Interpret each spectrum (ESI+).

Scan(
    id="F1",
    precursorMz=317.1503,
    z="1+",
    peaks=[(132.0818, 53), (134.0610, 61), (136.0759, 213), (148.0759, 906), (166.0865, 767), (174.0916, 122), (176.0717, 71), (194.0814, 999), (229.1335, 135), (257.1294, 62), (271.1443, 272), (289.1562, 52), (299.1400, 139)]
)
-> Ion C17H21N2O4+, likely [M+H]+ of C17H20N2O4; structure open. (p = 0.85). Elutes at 230 s.
Structure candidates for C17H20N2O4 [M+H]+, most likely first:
  Cc1c(C=O)[nH]c(Cc2[nH]c(C=O)c(C)c2CCC(=O)O)c1C (in silico) 0.13
  Cc1c(C=O)[nH]c(Cc2[nH]c(C=O)c(CCC(=O)O)c2C)c1C (in silico) 0.03
  not listed 0.84
Peak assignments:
  132.0818 C9H10N+
  134.0610 C8H8NO+
  136.0759 C8H10NO+
  148.0759 C9H10NO+
  166.0865 C9H12NO2+
  174.0916 C11H12NO+
  176.0717 C10H10NO2+
  194.0814 C10H12NO3+
  229.1335 C14H17N2O+
  257.1294 C15H17N2O2+
  271.1443 C16H19N2O2+
  289.1562 C16H21N2O3+
  299.1400 C17H19N2O3+

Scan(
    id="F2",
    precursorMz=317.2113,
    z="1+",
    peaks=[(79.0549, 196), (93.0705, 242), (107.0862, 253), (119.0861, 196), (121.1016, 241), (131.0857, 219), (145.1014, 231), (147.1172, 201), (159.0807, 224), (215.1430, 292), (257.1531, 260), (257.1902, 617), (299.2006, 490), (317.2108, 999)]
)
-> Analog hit: FA 20:4;O | [M+H-H2O]+ | delta +13.9793 | +O -H2. That gives C20H29O3+. Treat the relationship as a lead only. Elutes at 328 s.
Peak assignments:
  79.0549 C6H7+
  93.0705 C7H9+
  107.0862 C8H11+
  119.0861 C9H11+
  121.1016 C9H13+
  131.0857 C10H11+
  145.1014 C11H13+
  147.1172 C11H15+
  159.0807 C11H11O+
  215.1430 C15H19O+
  257.1902 C18H25O+
  299.2006 C20H27O2+
  317.2108 C20H29O3+ precursor

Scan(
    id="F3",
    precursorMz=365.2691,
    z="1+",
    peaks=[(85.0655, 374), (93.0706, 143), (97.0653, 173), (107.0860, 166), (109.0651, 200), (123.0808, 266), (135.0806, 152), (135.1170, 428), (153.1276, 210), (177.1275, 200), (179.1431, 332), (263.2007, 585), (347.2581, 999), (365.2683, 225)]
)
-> Composition C22H37O4+; not identified further. (p = 0.99). Elutes at 328 s.
Peak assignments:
  85.0655 C5H9O+
  93.0706 C7H9+
  97.0653 C6H9O+
  107.0860 C8H11+
  109.0651 C7H9O+
  123.0808 C8H11O+
  135.0806 C9H11O+
  135.1170 C10H15+
  153.1276 C10H17O+
  177.1275 C12H17O+
  179.1431 C12H19O+
  263.2007 C17H27O2+
  347.2581 C22H35O3+
  365.2683 C22H37O4+ precursor

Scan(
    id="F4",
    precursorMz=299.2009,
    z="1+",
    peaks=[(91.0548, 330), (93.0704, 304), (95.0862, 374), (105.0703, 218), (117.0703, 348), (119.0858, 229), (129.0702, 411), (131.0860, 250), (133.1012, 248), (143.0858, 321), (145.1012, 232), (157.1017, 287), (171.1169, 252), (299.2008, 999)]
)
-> Composition C20H27O2+; not identified further. (p = 1.00). Elutes at 301 s.
Peak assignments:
  91.0548 C7H7+
  93.0704 C7H9+
  95.0862 C7H11+
  105.0703 C8H9+
  117.0703 C9H9+
  119.0858 C9H11+
  129.0702 C10H9+
  131.0860 C10H11+
  133.1012 C10H13+
  143.0858 C11H11+
  145.1012 C11H13+
  157.1017 C12H13+
  171.1169 C13H15+
  299.2008 C20H27O2+ precursor

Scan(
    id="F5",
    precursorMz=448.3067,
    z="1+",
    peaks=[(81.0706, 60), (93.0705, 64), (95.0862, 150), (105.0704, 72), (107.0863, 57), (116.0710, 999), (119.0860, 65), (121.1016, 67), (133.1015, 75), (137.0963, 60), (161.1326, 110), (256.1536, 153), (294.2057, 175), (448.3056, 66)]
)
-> Composition C26H42NO5+; not identified further. (p = 0.99). Elutes at 316 s.
Peak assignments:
  81.0706 C6H9+
  93.0705 C7H9+
  95.0862 C7H11+
  105.0704 C8H9+
  107.0863 C8H11+
  116.0710 C5H10NO2+
  119.0860 C9H11+
  121.1016 C9H13+
  133.1015 C10H13+
  137.0963 C9H13O+
  161.1326 C12H17+
  448.3056 C26H42NO5+ precursor

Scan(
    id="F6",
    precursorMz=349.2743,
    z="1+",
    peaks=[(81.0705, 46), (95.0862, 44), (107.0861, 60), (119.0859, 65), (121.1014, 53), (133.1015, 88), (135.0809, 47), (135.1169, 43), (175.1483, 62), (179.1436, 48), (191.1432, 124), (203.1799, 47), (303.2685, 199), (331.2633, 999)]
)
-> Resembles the [M+H-H2O]+ spectrum of FA 18:3 (m/z 261.2213); the precursor differs by +C4H8O2. Ion formula C22H37O3+. The scaffold is a hypothesis. Elutes at 351 s.
Peak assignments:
  81.0705 C6H9+
  95.0862 C7H11+
  107.0861 C8H11+
  119.0859 C9H11+
  121.1014 C9H13+
  133.1015 C10H13+
  135.0809 C9H11O+
  135.1169 C10H15+
  175.1483 C13H19+
  203.1799 C15H23+
  331.2633 C22H35O2+

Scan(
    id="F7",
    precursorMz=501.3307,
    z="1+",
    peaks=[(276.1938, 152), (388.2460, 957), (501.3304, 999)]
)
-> Composition C27H46N2NaO5+; not identified further. (p = 0.92). Elutes at 353 s.
Peak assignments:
  276.1938 C15H27NNaO2+
  388.2460 C21H35NNaO4+
  501.3304 C27H46N2NaO5+ precursor

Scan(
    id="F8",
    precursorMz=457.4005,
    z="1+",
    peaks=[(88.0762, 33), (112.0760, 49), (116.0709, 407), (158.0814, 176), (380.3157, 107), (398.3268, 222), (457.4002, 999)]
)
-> Composition C26H53N2O4+; not identified further. (p = 0.99). Elutes at 300 s.
Peak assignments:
  88.0762 C4H10NO+
  112.0760 C6H10NO+
  116.0709 C5H10NO2+
  158.0814 C7H12NO3+
  398.3268 C23H44NO4+
  457.4002 C26H53N2O4+ precursor

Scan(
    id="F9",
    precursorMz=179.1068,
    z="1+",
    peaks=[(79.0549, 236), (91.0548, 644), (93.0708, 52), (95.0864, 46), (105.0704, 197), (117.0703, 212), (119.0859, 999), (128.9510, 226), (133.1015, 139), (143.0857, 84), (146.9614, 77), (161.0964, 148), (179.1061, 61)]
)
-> Ion C11H15O2+, likely [M+H]+ of C11H14O2; structure open. (p = 0.75). Elutes at 304 s.
Peak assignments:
  79.0549 C6H7+
  91.0548 C7H7+
  93.0708 C7H9+
  95.0864 C7H11+
  105.0704 C8H9+
  117.0703 C9H9+
  119.0859 C9H11+
  133.1015 C10H13+
  143.0857 C11H11+
  161.0964 C11H13O+
  179.1061 C11H15O2+ precursor

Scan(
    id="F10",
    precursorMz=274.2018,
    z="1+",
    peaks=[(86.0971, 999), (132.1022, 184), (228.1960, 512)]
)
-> Ion C14H28NO4+, likely [M+H]+ of C14H27NO4; structure open. (p = 0.85). Elutes at 294 s.
Peak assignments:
  86.0971 C5H12N+
  132.1022 C6H14NO2+
  228.1960 C13H26NO2+

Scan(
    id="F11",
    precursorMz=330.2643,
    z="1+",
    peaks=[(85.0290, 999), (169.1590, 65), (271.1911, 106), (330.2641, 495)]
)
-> acylcarnitine; CAR 11:0; C18H35NO4; [M+H]+. Elutes at 255 s.
Peak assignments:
  85.0290 C4H5O2+
  169.1590 C11H21O+
  271.1911 C15H27O4+
  330.2641 C18H36NO4+ precursor

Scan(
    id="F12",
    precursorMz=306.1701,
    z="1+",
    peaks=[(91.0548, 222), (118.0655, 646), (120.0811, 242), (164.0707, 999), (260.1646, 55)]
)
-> Composition C17H24NO4+; not identified further. (p = 0.99). Elutes at 311 s.
Peak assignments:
  91.0548 C7H7+
  118.0655 C8H8N+
  120.0811 C8H10N+
  164.0707 C9H10NO2+
  260.1646 C16H22NO2+

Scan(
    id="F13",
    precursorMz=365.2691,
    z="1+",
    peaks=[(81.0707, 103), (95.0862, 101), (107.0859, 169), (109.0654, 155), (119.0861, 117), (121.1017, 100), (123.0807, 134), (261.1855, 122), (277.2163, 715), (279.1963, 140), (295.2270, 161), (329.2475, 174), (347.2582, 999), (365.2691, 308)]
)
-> Composition C22H37O4+; not identified further. (p = 0.99). Elutes at 356 s.
Peak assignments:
  81.0707 C6H9+
  95.0862 C7H11+
  107.0859 C8H11+
  109.0654 C7H9O+
  119.0861 C9H11+
  121.1017 C9H13+
  123.0807 C8H11O+
  261.1855 C17H25O2+
  277.2163 C18H29O2+
  279.1963 C17H27O3+
  295.2270 C18H31O3+
  329.2475 C22H33O2+
  347.2582 C22H35O3+
  365.2691 C22H37O4+ precursor

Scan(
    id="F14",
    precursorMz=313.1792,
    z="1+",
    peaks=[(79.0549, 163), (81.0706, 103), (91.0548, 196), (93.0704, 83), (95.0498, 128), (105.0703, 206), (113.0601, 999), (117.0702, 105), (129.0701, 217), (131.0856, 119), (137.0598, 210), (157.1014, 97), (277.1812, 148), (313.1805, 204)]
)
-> Composition C20H25O3+; not identified further. (p = 0.99). Elutes at 294 s.
Peak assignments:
  79.0549 C6H7+
  81.0706 C6H9+
  91.0548 C7H7+
  93.0704 C7H9+
  95.0498 C6H7O+
  105.0703 C8H9+
  113.0601 C6H9O2+
  117.0702 C9H9+
  129.0701 C10H9+
  131.0856 C10H11+
  137.0598 C8H9O2+
  157.1014 C12H13+
  313.1805 C20H25O3+ precursor

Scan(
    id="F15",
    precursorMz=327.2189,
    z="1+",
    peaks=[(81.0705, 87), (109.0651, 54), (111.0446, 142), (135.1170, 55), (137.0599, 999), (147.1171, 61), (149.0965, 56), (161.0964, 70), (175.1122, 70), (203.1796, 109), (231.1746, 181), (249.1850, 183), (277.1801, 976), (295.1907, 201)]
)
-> Ion C18H31O5+, likely [M+H]+ of C18H30O5; structure open. (p = 0.97). Elutes at 335 s.
Structure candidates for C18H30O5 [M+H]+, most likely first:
  11-(2-methoxy-3,4-dimethyl-5-oxofuran-2-yl)undecanoic acid, COC1(CCCCCCCCCCC(=O)O)OC(=O)C(C)=C1C 0.41
  COC(=O)CCCCCCCCCCC1(O)OC(=O)C(C)=C1C 0.11
  not listed 0.48
Peak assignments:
  81.0705 C6H9+
  109.0651 C7H9O+
  111.0446 C6H7O2+
  135.1170 C10H15+
  137.0599 C8H9O2+
  147.1171 C11H15+
  149.0965 C10H13O+
  161.0964 C11H13O+
  175.1122 C12H15O+
  203.1796 C15H23+
  231.1746 C16H23O+
  249.1850 C16H25O2+
  277.1801 C17H25O3+
  295.1907 C17H27O4+

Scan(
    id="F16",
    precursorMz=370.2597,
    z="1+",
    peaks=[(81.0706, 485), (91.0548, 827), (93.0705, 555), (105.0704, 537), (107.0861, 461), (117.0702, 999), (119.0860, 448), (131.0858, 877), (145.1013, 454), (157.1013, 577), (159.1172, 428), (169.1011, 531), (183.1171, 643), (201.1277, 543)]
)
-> Ion C20H36NO5+, likely [M+NH4]+ of C20H32O5; structure open. (p = 0.98). Elutes at 266 s.
Peak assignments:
  81.0706 C6H9+
  91.0548 C7H7+
  93.0705 C7H9+
  105.0704 C8H9+
  107.0861 C8H11+
  117.0702 C9H9+
  119.0860 C9H11+
  131.0858 C10H11+
  145.1013 C11H13+
  157.1013 C12H13+
  159.1172 C12H15+
  169.1011 C13H13+
  183.1171 C14H15+
  201.1277 C14H17O+

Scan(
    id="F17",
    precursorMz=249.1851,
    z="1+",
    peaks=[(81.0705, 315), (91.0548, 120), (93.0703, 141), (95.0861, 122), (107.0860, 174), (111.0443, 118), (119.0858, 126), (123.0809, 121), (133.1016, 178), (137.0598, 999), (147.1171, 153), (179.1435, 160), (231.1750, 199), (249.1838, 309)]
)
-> Composition C16H25O2+; not identified further. (p = 0.99) May be an in-source fragment of F15. Elutes at 334 s.
Peak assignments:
  81.0705 C6H9+
  91.0548 C7H7+
  93.0703 C7H9+
  95.0861 C7H11+
  107.0860 C8H11+
  111.0443 C6H7O2+
  119.0858 C9H11+
  123.0809 C8H11O+
  133.1016 C10H13+
  137.0598 C8H9O2+
  147.1171 C11H15+
  179.1435 C12H19O+
  231.1750 C16H23O+
  249.1838 C16H25O2+ precursor

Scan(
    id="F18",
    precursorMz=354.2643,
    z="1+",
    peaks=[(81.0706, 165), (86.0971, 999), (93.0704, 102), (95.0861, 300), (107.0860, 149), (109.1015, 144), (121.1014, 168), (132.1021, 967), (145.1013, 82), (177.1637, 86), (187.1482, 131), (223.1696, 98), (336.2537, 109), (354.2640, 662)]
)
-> Level 3: related to FA 13:1 amide of leucine, with +CO (+27.9949 Da). That gives C20H35NO4 ([M+H]+). The scaffold is a hypothesis. Elutes at 333 s.
Peak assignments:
  81.0706 C6H9+
  86.0971 C5H12N+
  93.0704 C7H9+
  95.0861 C7H11+
  107.0860 C8H11+
  109.1015 C8H13+
  121.1014 C9H13+
  132.1021 C6H14NO2+
  177.1637 C13H21+
  223.1696 C14H23O2+
  354.2640 C20H36NO4+ precursor

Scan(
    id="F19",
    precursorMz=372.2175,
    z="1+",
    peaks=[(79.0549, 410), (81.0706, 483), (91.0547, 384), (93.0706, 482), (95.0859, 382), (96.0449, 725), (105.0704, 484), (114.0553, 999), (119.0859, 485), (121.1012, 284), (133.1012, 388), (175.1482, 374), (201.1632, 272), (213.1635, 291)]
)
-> Composition C22H30NO4+; not identified further. (p = 0.98). Elutes at 375 s.
Peak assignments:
  79.0549 C6H7+
  81.0706 C6H9+
  91.0547 C7H7+
  93.0706 C7H9+
  95.0859 C7H11+
  96.0449 C5H6NO+
  105.0704 C8H9+
  114.0553 C5H8NO2+
  119.0859 C9H11+
  121.1012 C9H13+
  133.1012 C10H13+
  175.1482 C13H19+

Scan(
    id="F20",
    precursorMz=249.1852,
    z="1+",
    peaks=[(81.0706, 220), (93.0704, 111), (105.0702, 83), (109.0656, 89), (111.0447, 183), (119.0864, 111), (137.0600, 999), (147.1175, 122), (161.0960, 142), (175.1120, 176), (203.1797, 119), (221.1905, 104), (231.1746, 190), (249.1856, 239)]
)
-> Composition C16H25O2+; not identified further. (p = 0.99). Elutes at 293 s.
Peak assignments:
  81.0706 C6H9+
  93.0704 C7H9+
  105.0702 C8H9+
  109.0656 C7H9O+
  111.0447 C6H7O2+
  119.0864 C9H11+
  137.0600 C8H9O2+
  147.1175 C11H15+
  161.0960 C11H13O+
  175.1120 C12H15O+
  203.1797 C15H23+
  221.1905 C15H25O+
  231.1746 C16H23O+
  249.1856 C16H25O2+ precursor

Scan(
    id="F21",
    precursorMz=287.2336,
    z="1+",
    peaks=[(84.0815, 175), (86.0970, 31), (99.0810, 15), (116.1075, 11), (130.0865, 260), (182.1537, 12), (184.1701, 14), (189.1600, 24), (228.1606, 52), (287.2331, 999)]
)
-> Composition C15H31N2O3+; not identified further. Likely class: Carboxylic acids and derivatives. (p = 1.00). Elutes at 160 s.
Structure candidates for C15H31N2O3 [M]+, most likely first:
  CCCCCC(=O)NC(CCCC[N+](C)(C)C)C(=O)O (in silico) 0.12
  not listed 0.88
Peak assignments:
  84.0815 C5H10N+
  86.0970 C5H12N+
  99.0810 C6H11O+
  116.1075 C6H14NO+
  130.0865 C6H12NO2+
  182.1537 C11H20NO+
  184.1701 C11H22NO+
  189.1600 C9H21N2O2+
  228.1606 C12H22NO3+
  287.2331 C15H31N2O3+ precursor

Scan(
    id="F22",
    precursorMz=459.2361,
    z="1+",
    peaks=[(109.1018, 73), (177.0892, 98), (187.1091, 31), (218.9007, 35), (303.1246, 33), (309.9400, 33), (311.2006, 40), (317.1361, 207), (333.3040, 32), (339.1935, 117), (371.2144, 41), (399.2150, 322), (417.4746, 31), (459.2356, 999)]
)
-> Ion C24H36NaO7+, likely [M+Na]+ of C24H36O7; structure open. (p = 0.96). Elutes at 358 s.
Peak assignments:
  109.1018 C8H13+
  177.0892 C9H14NaO2+
  187.1091 C11H16NaO+
  303.1246 C17H19O5+
  317.1361 C16H22NaO5+
  339.1935 C20H28NaO3+
  399.2150 C22H32NaO5+
  459.2356 C24H36NaO7+ precursor

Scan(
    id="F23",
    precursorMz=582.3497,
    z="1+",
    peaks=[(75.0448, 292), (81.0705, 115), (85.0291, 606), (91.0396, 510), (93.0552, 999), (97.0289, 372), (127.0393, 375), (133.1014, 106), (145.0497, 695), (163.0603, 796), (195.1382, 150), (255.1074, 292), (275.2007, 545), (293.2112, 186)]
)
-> Ion C27H52NO12+, likely [M+NH4]+ of C27H48O12; structure open. (p = 0.94). Elutes at 230 s.
Peak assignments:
  75.0448 C3H7O2+
  81.0705 C6H9+
  85.0291 C4H5O2+
  91.0396 C3H7O3+
  93.0552 C3H9O3+
  97.0289 C5H5O2+
  127.0393 C6H7O3+
  133.1014 C10H13+
  145.0497 C6H9O4+
  163.0603 C6H11O5+
  195.1382 C12H19O2+
  255.1074 C9H19O8+
  275.2007 C18H27O2+
  293.2112 C18H29O3+

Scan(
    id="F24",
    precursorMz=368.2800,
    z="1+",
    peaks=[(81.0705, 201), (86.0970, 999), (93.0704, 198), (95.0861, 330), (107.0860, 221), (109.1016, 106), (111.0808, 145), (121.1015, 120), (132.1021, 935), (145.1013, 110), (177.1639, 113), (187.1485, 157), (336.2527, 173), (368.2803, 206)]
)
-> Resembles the [M+H]+ spectrum of FA 13:1 amide of leucine (m/z 326.2690); the precursor differs by +C2H2O. Formula C21H37NO4, [M+H]+. The scaffold is a hypothesis. Elutes at 374 s.
Peak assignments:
  81.0705 C6H9+
  86.0970 C5H12N+
  93.0704 C7H9+
  95.0861 C7H11+
  107.0860 C8H11+
  109.1016 C8H13+
  111.0808 C7H11O+
  121.1015 C9H13+
  132.1021 C6H14NO2+
  177.1639 C13H21+
  368.2803 C21H38NO4+ precursor

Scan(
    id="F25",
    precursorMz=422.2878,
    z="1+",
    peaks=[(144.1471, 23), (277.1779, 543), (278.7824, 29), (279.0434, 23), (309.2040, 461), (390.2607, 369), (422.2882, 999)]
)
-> Composition C22H41NNaO5+; not identified further. This ion alone may not settle the call. (p = 0.97). Elutes at 375 s.
Peak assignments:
  277.1779 C15H26NaO3+
  309.2040 C16H30NaO4+
  422.2882 C22H41NNaO5+ precursor

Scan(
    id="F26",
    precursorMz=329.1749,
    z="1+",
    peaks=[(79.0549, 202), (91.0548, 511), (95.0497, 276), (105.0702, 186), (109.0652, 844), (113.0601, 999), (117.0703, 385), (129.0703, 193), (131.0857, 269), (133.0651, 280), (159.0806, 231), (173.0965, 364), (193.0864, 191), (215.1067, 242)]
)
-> Ion C20H25O4+, likely [M+H]+ of C20H24O4; structure open. (p = 0.71). Elutes at 301 s.
Structure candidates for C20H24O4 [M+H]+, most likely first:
  Crocetin, CC(C=CC=C(C)C(=O)O)=CC=CC=C(C)C=CC=C(C)C(=O)O 0.14
  not listed 0.86
Peak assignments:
  79.0549 C6H7+
  91.0548 C7H7+
  95.0497 C6H7O+
  105.0702 C8H9+
  109.0652 C7H9O+
  113.0601 C6H9O2+
  117.0703 C9H9+
  129.0703 C10H9+
  131.0857 C10H11+
  133.0651 C9H9O+
  159.0806 C11H11O+
  173.0965 C12H13O+
  193.0864 C11H13O3+
  215.1067 C14H15O2+

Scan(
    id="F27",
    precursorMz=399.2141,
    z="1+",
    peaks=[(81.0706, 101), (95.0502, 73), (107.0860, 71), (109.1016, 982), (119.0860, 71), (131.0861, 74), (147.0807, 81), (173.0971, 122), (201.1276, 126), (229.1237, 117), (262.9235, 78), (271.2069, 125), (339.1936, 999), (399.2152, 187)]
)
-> Ion C22H32NaO5+, likely [M+Na]+ of C22H32O5; structure open. (p = 0.92). Elutes at 344 s.
Peak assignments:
  81.0706 C6H9+
  95.0502 C6H7O+
  107.0860 C8H11+
  109.1016 C8H13+
  119.0860 C9H11+
  131.0861 C10H11+
  147.0807 C10H11O+
  173.0971 C12H13O+
  201.1276 C14H17O+
  229.1237 C15H17O2+
  271.2069 C19H27O+
  339.1936 C20H28NaO3+
  399.2152 C22H32NaO5+ precursor

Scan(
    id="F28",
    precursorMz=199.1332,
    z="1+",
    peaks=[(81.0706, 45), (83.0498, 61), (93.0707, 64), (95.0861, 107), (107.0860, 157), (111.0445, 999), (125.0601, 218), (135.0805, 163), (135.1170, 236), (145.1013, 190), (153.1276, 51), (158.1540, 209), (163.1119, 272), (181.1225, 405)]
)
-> Composition C11H19O3+; not identified further. (p = 1.00). Elutes at 283 s.
Peak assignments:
  81.0706 C6H9+
  83.0498 C5H7O+
  93.0707 C7H9+
  95.0861 C7H11+
  107.0860 C8H11+
  111.0445 C6H7O2+
  125.0601 C7H9O2+
  135.0805 C9H11O+
  135.1170 C10H15+
  145.1013 C11H13+
  153.1276 C10H17O+
  163.1119 C11H15O+
  181.1225 C11H17O2+

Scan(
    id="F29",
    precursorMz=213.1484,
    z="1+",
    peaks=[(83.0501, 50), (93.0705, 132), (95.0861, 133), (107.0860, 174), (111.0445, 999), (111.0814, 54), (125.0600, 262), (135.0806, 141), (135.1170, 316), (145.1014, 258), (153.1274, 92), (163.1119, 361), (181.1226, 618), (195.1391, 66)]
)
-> Ion C12H21O3+, likely [M+H]+ of C12H20O3; structure open. (p = 0.95). Elutes at 336 s.
Peak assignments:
  83.0501 C5H7O+
  93.0705 C7H9+
  95.0861 C7H11+
  107.0860 C8H11+
  111.0445 C6H7O2+
  111.0814 C7H11O+
  125.0600 C7H9O2+
  135.0806 C9H11O+
  135.1170 C10H15+
  145.1014 C11H13+
  153.1274 C10H17O+
  163.1119 C11H15O+
  181.1226 C11H17O2+
  195.1391 C12H19O2+

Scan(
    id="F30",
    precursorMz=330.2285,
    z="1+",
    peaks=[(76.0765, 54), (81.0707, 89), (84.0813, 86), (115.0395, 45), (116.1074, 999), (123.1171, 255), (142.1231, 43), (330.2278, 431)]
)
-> Ion C17H32NO5+, likely [M+H]+ of C17H31NO5; structure open. Likely class: Fatty Acyls. (p = 0.97). Elutes at 172 s.
Structure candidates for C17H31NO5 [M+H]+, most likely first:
  COCCN1C(C)(C)CC(OC(=O)CCCC(=O)O)CC1(C)C (in silico) 0.09
  COCCN1C(C)(C)CC(OC(=O)CCC(=O)OC)CC1(C)C (in silico) 0.06
  not listed 0.85
Peak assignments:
  76.0765 C3H10NO+
  81.0707 C6H9+
  84.0813 C5H10N+
  115.0395 C5H7O3+
  116.1074 C6H14NO+
  123.1171 C9H15+
  142.1231 C8H16NO+
  330.2278 C17H32NO5+ precursor

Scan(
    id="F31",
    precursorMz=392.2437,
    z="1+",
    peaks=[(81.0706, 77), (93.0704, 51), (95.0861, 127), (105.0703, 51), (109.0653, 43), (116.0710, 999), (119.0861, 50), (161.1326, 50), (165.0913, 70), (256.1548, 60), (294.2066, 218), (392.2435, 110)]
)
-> Composition C22H34NO5+; not identified further. (p = 0.99). Elutes at 282 s.
Peak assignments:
  81.0706 C6H9+
  93.0704 C7H9+
  95.0861 C7H11+
  105.0703 C8H9+
  109.0653 C7H9O+
  116.0710 C5H10NO2+
  119.0861 C9H11+
  161.1326 C12H17+
  165.0913 C10H13O2+
  256.1548 C13H22NO4+
  294.2066 C17H28NO3+
  392.2435 C22H34NO5+ precursor

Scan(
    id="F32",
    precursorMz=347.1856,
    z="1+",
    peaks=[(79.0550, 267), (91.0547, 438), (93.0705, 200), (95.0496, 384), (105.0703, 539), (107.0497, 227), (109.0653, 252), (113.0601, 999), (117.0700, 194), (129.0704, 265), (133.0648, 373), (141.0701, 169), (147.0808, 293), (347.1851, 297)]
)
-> Composition C20H27O5+; not identified further. (p = 1.00). Elutes at 268 s.
Peak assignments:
  79.0550 C6H7+
  91.0547 C7H7+
  93.0705 C7H9+
  95.0496 C6H7O+
  105.0703 C8H9+
  107.0497 C7H7O+
  109.0653 C7H9O+
  113.0601 C6H9O2+
  117.0700 C9H9+
  129.0704 C10H9+
  133.0648 C9H9O+
  141.0701 C11H9+
  147.0808 C10H11O+
  347.1851 C20H27O5+ precursor

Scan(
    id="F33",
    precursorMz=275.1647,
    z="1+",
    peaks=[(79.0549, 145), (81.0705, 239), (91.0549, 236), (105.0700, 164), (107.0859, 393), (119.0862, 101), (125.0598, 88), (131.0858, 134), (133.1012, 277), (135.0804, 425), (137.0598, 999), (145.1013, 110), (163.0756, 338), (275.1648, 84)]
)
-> Composition C17H23O3+; not identified further. (p = 1.00). Elutes at 330 s.
Peak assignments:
  79.0549 C6H7+
  81.0705 C6H9+
  91.0549 C7H7+
  105.0700 C8H9+
  107.0859 C8H11+
  119.0862 C9H11+
  125.0598 C7H9O2+
  131.0858 C10H11+
  133.1012 C10H13+
  135.0804 C9H11O+
  137.0598 C8H9O2+
  145.1013 C11H13+
  163.0756 C10H11O2+
  275.1648 C17H23O3+ precursor

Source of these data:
Sample origin: Stachytarpheta cayennensis
MS platform: Q Exactive
Latitude and longitude as deposited: 21.64 N, 158.07 W
Extract: methanol-water (4:1)
Method: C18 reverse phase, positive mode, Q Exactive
Material: plant
Data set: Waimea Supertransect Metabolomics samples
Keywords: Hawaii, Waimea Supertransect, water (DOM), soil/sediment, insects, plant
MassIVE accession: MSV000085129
